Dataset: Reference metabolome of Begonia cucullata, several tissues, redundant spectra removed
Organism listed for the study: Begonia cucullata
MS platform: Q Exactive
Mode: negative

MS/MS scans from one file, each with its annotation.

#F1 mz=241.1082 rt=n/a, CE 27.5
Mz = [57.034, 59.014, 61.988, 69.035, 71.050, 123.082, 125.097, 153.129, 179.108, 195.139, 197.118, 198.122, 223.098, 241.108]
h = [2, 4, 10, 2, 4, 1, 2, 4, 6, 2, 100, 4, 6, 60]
annotation = ["", "", "", "", "C4H7O-", "", "", "", "C11H15O2- loss of CH2O3", "", "C11H17O3- loss of CO2", "", "C12H15O4- loss of H2O", "precursor"]
ID: Likely formula C12H18O5 ([M-H]-, ion C12H17O5-).

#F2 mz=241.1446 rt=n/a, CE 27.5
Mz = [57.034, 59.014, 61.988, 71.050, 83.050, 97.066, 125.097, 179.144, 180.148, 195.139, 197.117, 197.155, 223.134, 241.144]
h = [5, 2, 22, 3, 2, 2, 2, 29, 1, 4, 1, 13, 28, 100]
annotation = ["C3H5O-", "C2H3O2-", "", "C4H7O-", "C5H7O-", "C6H9O-", "C8H13O-", "C12H19O- loss of CH2O3", "", "C12H19O2- loss of CH2O2", "", "C12H21O2- loss of CO2", "C13H19O3- loss of H2O", "precursor"]
ID: Ion formula C13H21O4-; adduct and structure open.

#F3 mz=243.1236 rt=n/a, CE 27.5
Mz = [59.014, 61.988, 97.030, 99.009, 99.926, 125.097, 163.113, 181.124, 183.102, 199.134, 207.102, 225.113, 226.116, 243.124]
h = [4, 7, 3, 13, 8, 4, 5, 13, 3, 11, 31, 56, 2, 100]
annotation = ["C2H3O2- acetate or sugar cross-ring ion", "", "C5H5O2-", "C4H3O3- (*C(=O)CCC(=O)O)", "", "C8H13O-", "C11H15O- loss of CH4O4", "C11H17O2- loss of CH2O3", "", "C11H19O3- loss of CO2", "C12H15O3- loss of 2 H2O", "C12H17O4- loss of H2O", "", "precursor"]
ID: Putatively 4-Oxododecanedioic acid (C12H20O5, [M-H]-): C(=O)(O)CCCCCCCC(=O)CCC(=O)O

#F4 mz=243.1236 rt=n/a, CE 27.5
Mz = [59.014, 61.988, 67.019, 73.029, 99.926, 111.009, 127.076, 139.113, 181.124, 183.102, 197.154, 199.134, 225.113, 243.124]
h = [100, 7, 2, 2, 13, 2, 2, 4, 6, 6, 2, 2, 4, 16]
annotation = ["C2H3O2-", "", "", "", "", "", "", "C9H15O-", "C11H17O2- loss of CH2O3", "C10H15O3- loss of C2H4O2", "", "", "", "precursor"]
ID: Likely formula C12H20O5 ([M-H]-, ion C12H19O5-).

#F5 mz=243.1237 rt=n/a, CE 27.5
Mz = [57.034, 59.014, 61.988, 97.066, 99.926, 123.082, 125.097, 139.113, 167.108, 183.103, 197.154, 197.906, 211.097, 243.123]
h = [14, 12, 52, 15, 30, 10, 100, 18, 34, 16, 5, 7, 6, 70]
annotation = ["C3H5O-", "C2H3O2-", "", "C6H9O-", "", "C8H11O-", "C8H13O-", "C9H15O-", "C10H15O2- loss of C2H4O3", "C10H15O3- loss of C2H4O2", "", "", "", "precursor"]
ID: Ion formula C12H19O5-; adduct and structure open.

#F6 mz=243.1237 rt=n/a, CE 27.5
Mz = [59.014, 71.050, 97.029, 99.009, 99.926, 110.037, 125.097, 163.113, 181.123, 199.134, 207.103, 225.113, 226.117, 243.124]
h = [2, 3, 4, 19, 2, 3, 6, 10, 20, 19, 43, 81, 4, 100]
annotation = ["C2H3O2- acetate or sugar cross-ring ion", "C4H7O-", "C5H5O2-", "C4H3O3- (*C(=O)CCC(=O)O)", "", "", "C8H13O-", "C11H15O- loss of CH4O4", "C11H17O2- loss of CH2O3", "C11H19O3- loss of CO2", "C12H15O3- loss of 2 H2O", "C12H17O4- loss of H2O", "", "precursor"]
ID: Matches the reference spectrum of 4-Oxododecanedioic acid. Formula C12H20O5, ion [M-H]-, structure O=C(O)CCCCCCCC(=O)CCC(=O)O.

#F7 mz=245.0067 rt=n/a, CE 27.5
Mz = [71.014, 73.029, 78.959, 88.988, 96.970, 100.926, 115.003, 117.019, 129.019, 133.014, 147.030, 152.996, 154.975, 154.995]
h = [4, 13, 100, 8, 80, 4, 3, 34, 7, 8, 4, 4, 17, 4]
annotation = ["", "C3H5O2-", "O3P-", "C2HO4-", "H2O4P-", "", "", "C4H5O4-", "C5H5O4-", "C4H5O5-", "", "C3H6O5P- loss of C2H4O4", "C2H4O6P- loss of C3H6O3", ""]
ID: Likely formula C5H11O9P ([M-H]-, ion C5H10O9P-).

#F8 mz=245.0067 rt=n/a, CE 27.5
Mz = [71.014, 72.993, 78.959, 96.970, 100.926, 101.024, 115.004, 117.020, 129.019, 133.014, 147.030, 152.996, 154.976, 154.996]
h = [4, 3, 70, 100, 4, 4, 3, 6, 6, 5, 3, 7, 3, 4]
annotation = ["", "", "O3P-", "H2O4P-", "", "", "", "C4H5O4-", "C5H5O4-", "C4H5O5-", "", "C3H6O5P- loss of C2H4O4", "", ""]
ID: Likely formula C5H11O9P ([M-H]-, ion C5H10O9P-).

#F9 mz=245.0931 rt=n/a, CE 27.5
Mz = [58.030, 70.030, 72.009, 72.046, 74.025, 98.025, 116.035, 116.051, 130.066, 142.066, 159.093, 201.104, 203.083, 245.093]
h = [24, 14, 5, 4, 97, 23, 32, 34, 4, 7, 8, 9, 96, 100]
annotation = ["C2H4NO-", "C3H4NO-", "C2H2NO2-", "C3H6NO-", "C2H4NO2- glycinate", "C4H4NO2-", "C4H6NO3- (*C(NC(C)=O)C(=O)O)", "C8H6N- (*c1c[nH]c2ccccc12)", "C9H8N- (*Cc1c[nH]c2ccccc12)", "C10H8N-", "C10H11N2- loss of C3H2O3", "C12H13N2O- loss of CO2", "C11H11N2O2- loss of C2H2O", "precursor"]
ID: [M-H]-, C13H14N2O3, CC(=O)NC(Cc1c[nH]c2ccccc12)C(=O)O, N-Acetyltryptophan [level 2]

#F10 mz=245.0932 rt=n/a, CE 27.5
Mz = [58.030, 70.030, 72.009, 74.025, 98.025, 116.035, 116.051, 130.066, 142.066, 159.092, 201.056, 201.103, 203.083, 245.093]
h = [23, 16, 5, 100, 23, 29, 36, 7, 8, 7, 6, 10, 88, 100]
annotation = ["C2H4NO-", "C3H4NO-", "C2H2NO2-", "C2H4NO2- glycinate", "C4H4NO2-", "C4H6NO3- (*C(NC(C)=O)C(=O)O)", "C8H6N- (*c1c[nH]c2ccccc12)", "C9H8N- (*Cc1c[nH]c2ccccc12)", "C10H8N-", "C10H11N2- loss of C3H2O3", "", "", "C11H11N2O2- loss of C2H2O", "precursor"]
ID: [M-H]-, C13H14N2O3, CC(=O)NC(Cc1c[nH]c2ccccc12)C(=O)O, N-Acetyltryptophan [level 2]

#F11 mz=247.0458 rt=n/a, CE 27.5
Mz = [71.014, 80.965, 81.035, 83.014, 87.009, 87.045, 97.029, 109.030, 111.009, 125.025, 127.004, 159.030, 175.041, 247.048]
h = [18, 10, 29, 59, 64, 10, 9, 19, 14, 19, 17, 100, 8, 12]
annotation = ["C3H3O2-", "", "C5H5O-", "C4H3O2-", "C3H3O3-", "C4H7O2-", "C5H5O2-", "C6H5O2-", "C5H3O3-", "C6H5O3-", "C5H3O4-", "C6H7O5- loss of C3H4O3", "", "precursor"]
ID: Ion formula C9H11O8-; adduct and structure open.

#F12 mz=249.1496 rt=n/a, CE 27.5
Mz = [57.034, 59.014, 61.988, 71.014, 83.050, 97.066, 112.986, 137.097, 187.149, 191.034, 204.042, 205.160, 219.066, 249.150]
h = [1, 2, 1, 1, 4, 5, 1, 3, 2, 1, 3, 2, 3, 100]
annotation = ["C3H5O-", "C2H3O2-", "", "C3H3O2-", "C5H7O-", "C6H9O-", "", "C9H13O-", "C14H19- loss of CH2O3", "", "", "C14H21O- loss of CO2", "", "precursor"]
ID: Ion formula C15H21O3-; adduct and structure open.

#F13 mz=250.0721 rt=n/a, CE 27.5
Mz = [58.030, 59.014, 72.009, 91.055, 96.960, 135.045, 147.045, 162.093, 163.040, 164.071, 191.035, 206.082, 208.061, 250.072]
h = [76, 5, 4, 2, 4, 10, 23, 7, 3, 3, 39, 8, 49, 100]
annotation = ["C2H4NO-", "C2H3O2-", "C2H2NO2-", "", "", "C8H7O2-", "C9H7O2-", "C10H12NO- loss of C2O4", "C9H7O3- loss of C3H5NO2", "C9H10NO2- loss of C3H2O3", "C10H7O4- loss of C2H5NO", "C11H12NO3- loss of CO2", "C10H10NO4- loss of C2H2O", "precursor"]
ID: Ion formula C12H12NO5-; adduct and structure open. Class: Carboxylic acids and derivatives.

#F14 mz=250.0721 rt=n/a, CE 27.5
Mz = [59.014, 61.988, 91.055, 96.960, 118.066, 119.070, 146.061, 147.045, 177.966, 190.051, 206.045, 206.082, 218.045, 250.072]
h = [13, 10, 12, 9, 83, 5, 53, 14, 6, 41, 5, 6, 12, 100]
annotation = ["C2H3O2-", "", "C7H7-", "", "C8H8N-", "", "C9H8NO-", "C9H7O2-", "", "C10H8NO3- loss of C2H4O2", "C10H8NO4- loss of C2H4O", "C11H12NO3- loss of CO2", "", "precursor"]
ID: Ion formula C12H12NO5-; adduct and structure open.

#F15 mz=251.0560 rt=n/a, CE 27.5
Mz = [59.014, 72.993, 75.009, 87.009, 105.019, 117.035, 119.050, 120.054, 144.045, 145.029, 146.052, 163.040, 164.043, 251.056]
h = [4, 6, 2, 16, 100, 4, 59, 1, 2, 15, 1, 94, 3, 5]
annotation = ["C2H3O2-", "C2HO3-", "", "C3H3O3-", "C3H5O4-", "", "C8H7O-", "", "", "C9H5O2-", "", "C9H7O3- loss of C3H4O3", "", "precursor"]
ID: Likely formula C12H12O6 ([M-H]-, ion C12H11O6-).
Ranked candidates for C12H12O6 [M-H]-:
- O=C(C=Cc1ccc(O)cc1)OC(CO)C(=O)O, p=28%
- O=C(C=Cc1ccc(O)cc1)OC(=O)C(O)CO (in silico), p=3%
- none of these, p=69%

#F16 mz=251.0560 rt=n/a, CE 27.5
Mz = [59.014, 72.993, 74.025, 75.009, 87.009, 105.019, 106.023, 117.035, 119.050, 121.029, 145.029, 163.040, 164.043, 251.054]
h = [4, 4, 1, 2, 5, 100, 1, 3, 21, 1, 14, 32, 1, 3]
annotation = ["C2H3O2-", "C2HO3-", "", "", "C3H3O3-", "C3H5O4-", "", "", "C8H7O-", "", "C9H5O2-", "C9H7O3- loss of C3H4O3", "", ""]
ID: Likely formula C12H12O6 ([M-H]-, ion C12H11O6-). Class: Cinnamic acids and derivatives.
Ranked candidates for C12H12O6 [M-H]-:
- O=C(C=Cc1ccc(O)cc1)OC(CO)C(=O)O, p=28%
- O=C(C=Cc1ccc(O)cc1)OC(=O)C(O)CO (in silico), p=3%
- none of these, p=69%

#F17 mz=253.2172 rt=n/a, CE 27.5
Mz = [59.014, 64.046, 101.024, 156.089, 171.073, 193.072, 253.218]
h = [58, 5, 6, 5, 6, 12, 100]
annotation = ["C2H3O2-", "", "", "", "", "", "precursor"]
ID: Likely formula C16H30O2 ([M-H]-, ion C16H29O2-).
Ranked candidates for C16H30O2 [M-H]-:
- 11Z-Tetradecenyl acetate, CCC=CCCCCCCCCCCOC(C)=O, p=30%
- 12-methyltridec-11-enyl acetate, CC(=O)OCCCCCCCCCCC=C(C)C, p=4%
- none of these, p=66%

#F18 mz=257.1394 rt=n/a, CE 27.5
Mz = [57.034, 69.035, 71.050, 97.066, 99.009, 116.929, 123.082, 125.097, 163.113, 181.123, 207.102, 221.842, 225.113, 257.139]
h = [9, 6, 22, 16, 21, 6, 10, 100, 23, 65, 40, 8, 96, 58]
annotation = ["C3H5O-", "C4H5O-", "C4H7O-", "C6H9O-", "C4H3O3-", "", "C8H11O-", "C8H13O-", "C11H15O- loss of C2H6O4", "C11H17O2- loss of C2H4O3", "C12H15O3- loss of CH6O2", "", "C12H17O4- loss of CH4O", "precursor"]
ID: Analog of 4-Oxododecanedioic acid (O=C(O)CCCCCCCC(=O)CCC(=O)O); mass difference +14.0157, +CH2. So [M-H]- of C13H22O5. The link is tentative.

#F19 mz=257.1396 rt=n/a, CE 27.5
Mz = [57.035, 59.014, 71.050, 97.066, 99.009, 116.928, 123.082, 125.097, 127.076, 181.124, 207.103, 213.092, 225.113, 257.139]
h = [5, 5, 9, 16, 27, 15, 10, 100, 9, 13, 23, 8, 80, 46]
annotation = ["C3H5O-", "C2H3O2-", "C4H7O-", "C6H9O-", "C4H3O3-", "", "C8H11O-", "C8H13O-", "C7H11O2-", "C11H17O2- loss of C2H4O3", "C12H15O3- loss of CH6O2", "", "C12H17O4- loss of CH4O", "precursor"]
ID: Likely formula C13H22O5 ([M-H]-, ion C13H21O5-).
Ranked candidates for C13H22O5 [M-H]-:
- COC(=O)CCCCCCCC(=O)CCC(=O)O (in silico), p=19%
- none of these, p=81%

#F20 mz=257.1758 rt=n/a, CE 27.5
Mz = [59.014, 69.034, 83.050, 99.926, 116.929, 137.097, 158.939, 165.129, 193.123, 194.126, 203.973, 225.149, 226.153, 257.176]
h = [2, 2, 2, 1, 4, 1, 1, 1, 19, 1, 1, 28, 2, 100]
annotation = ["C2H3O2-", "C4H5O-", "C5H7O-", "", "", "", "", "", "C12H17O2- loss of C2H8O2", "", "", "C13H21O3- loss of CH4O", "", "precursor"]
ID: Ion formula C14H25O4-; adduct and structure open.

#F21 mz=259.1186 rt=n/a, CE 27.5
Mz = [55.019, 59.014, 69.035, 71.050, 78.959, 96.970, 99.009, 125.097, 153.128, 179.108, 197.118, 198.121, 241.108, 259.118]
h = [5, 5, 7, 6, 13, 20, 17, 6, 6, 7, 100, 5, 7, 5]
annotation = ["C3H3O-", "C2H3O2-", "C4H5O-", "C4H7O-", "", "", "C4H3O3-", "C8H13O-", "C10H17O-", "C11H15O2- loss of CH4O4", "C11H17O3- loss of CH2O3", "", "C12H17O5- loss of H2O", "precursor"]
ID: Likely formula C12H20O6 ([M-H]-, ion C12H19O6-).

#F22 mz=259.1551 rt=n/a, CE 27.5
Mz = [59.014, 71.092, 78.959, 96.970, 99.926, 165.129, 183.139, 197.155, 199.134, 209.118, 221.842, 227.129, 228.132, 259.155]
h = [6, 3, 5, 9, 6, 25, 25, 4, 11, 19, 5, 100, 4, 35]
annotation = ["C2H3O2-", "", "", "", "", "C11H17O- loss of C2H6O4", "C11H19O2- loss of C2H4O3", "C12H21O2- loss of CH2O3", "C11H19O3- loss of C2H4O2", "C12H17O3- loss of CH6O2", "", "C12H19O4- loss of CH4O", "", "precursor"]
ID: Ion formula C13H23O5-; adduct and structure open.

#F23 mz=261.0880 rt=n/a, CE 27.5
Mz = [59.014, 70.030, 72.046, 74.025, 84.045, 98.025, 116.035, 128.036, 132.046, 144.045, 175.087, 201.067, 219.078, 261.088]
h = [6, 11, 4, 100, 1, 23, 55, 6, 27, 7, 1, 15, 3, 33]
annotation = ["C2H3O2-", "C3H4NO-", "C3H6NO-", "C2H4NO2-", "", "C4H4NO2-", "C4H6NO3-", "C5H6NO3-", "C8H6NO-", "C9H6NO-", "", "C11H9N2O2- loss of C2H4O2", "", "precursor"]
ID: Ion formula C13H13N2O4-; adduct and structure open.

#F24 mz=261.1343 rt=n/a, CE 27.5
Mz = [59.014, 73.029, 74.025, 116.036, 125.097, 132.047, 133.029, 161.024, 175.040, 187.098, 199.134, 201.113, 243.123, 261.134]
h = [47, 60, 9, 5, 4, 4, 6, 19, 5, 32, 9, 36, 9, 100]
annotation = ["C2H3O2-", "C3H5O2-", "", "", "C8H13O-", "", "C8H5O2-", "", "", "C9H15O4- loss of C3H6O2", "C11H19O3- loss of CH2O3", "C10H17O4- loss of C2H4O2", "C12H19O5- loss of H2O", "precursor"]
ID: Ion formula C12H21O6-; adduct and structure open.

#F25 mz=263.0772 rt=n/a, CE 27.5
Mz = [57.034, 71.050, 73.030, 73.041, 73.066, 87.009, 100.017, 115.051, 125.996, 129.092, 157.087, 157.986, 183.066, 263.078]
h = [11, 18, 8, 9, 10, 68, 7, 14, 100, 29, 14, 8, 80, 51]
annotation = ["C3H5O-", "C4H7O-", "C3H5O2-", "", "C4H9O-", "C3H3O3-", "", "", "", "C7H13O2-", "C8H13O3-", "", "C9H11O4- loss of CH4O4", "precursor"]
ID: Likely formula C10H16O8 ([M-H]-, ion C10H15O8-).
Ranked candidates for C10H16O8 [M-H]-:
- CCCCOC(C(=O)O)C(O)(CC(=O)O)C(=O)O (in silico), p=13%
- CCC(C)OC(C(=O)O)C(O)(CC(=O)O)C(=O)O (in silico), p=5%
- none of these, p=82%

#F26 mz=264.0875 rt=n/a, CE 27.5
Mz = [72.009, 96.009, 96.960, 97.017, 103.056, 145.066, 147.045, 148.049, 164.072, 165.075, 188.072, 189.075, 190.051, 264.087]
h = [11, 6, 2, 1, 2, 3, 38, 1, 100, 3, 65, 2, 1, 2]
annotation = ["C2H2NO2-", "C4H2NO2-", "", "", "", "", "C9H7O2-", "", "C9H10NO2-", "", "C11H10NO2- loss of C2H4O3", "", "", "precursor"]
ID: Likely formula C13H15NO5 ([M-H]-, ion C13H14NO5-).
Ranked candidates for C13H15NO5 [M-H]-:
- N-succinyl-phenylalanine, O=C(O)CCC(=O)NC(Cc1ccccc1)C(=O)O, p=15%
- COC(=O)CC(=O)NC(Cc1ccccc1)C(=O)O (in silico), p=4%
- none of these, p=81%

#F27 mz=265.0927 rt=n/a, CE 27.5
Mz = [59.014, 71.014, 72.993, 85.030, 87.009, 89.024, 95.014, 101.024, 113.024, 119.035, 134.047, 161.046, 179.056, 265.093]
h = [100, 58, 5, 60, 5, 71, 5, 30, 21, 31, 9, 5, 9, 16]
annotation = ["C2H3O2-", "C3H3O2-", "C2HO3-", "C4H5O2-", "C3H3O3-", "C3H5O3-", "C5H3O2-", "C4H5O3-", "C5H5O3-", "C4H7O4-", "", "", "", "precursor"]
ID: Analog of 2-methylidene-4-[(2R,3R,4S,5S,6R)-3,4,5-trihydroxy-6-(hydroxymethyl)oxan-2-yl]oxybutanoic acid (C=C(CCOC1OC(CO)C(O)C(O)C1O)C(=O)O); mass difference -12.0000, -C. So [M-H]- of C10H18O8. The formula is firmer than the structure.

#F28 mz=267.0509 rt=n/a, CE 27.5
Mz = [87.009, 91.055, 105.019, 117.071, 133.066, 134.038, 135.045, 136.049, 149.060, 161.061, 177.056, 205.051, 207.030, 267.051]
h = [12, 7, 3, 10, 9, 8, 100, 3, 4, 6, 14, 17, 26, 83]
annotation = ["C3H3O3-", "C7H7-", "", "C9H9-", "C9H9O-", "", "C8H7O2-", "", "", "C10H9O2-", "C10H9O3- loss of C2H2O4", "C11H9O4- loss of CH2O3", "C10H7O5- loss of C2H4O2", "precursor"]
ID: Ion formula C12H11O7-; adduct and structure open.

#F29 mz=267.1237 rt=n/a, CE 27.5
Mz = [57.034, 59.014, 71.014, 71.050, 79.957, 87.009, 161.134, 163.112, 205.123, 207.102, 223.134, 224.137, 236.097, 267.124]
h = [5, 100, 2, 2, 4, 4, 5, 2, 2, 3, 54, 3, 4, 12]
annotation = ["C3H5O-", "C2H3O2-", "", "", "", "C3H3O3-", "C12H17-", "", "", "", "C13H19O3- loss of CO2", "", "", "precursor"]
ID: Likely formula C14H20O5 ([M-H]-, ion C14H19O5-).

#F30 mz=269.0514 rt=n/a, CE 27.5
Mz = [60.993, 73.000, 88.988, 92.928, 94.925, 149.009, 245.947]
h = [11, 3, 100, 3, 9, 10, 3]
annotation = ["CHO3-", "", "C2HO4-", "", "", "C4H5O6-", ""]
ID: Ion formula C8H13O10-; adduct and structure open.

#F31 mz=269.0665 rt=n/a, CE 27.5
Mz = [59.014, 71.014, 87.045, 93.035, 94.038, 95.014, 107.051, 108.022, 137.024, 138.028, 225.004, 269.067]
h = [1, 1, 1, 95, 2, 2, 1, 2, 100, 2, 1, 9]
annotation = ["", "", "", "C6H5O-", "", "", "", "", "C7H5O3-", "", "", "precursor"]
ID: Likely formula C12H14O7 ([M-H]-, ion C12H13O7-).
Ranked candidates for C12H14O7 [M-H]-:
- O=C(OCC1(O)COC(O)C1O)c1ccc(O)cc1, p=5%
- O=C(O)c1ccc(OC2OC(CO)C(O)C2O)cc1, p=5%
- O=C(O)c1ccccc1OC1OC(CO)C(O)C1O, p=3%
- none of these, p=87%

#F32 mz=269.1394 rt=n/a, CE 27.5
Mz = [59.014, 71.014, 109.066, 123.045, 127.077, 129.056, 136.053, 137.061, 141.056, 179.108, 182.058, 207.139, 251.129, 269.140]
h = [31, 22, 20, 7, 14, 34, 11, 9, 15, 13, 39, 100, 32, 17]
annotation = ["C2H3O2-", "C3H3O2-", "C7H9O-", "C7H7O2-", "C7H11O2-", "C6H9O3-", "C8H8O2-•", "C8H9O2-", "C7H9O3-", "C11H15O2- loss of C3H6O3", "C9H10O4-•", "C13H19O2- loss of CH2O3", "C14H19O4- loss of H2O", "precursor"]
ID: Likely formula C14H22O5 ([M-H]-, ion C14H21O5-).

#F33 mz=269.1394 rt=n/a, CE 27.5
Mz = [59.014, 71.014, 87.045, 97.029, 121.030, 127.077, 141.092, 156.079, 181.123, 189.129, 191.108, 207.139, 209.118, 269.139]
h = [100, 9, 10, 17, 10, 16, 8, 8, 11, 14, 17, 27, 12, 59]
annotation = ["C2H3O2-", "C3H3O2-", "C4H7O2-", "C5H5O2-", "C7H5O2-", "C7H11O2-", "C8H13O2-", "", "C11H17O2- loss of C3H4O3", "C13H17O- loss of CH4O4", "C12H15O2- loss of C2H6O3", "C13H19O2- loss of CH2O3", "C12H17O3- loss of C2H4O2", "precursor"]
ID: Ion formula C14H21O5-; adduct and structure open.
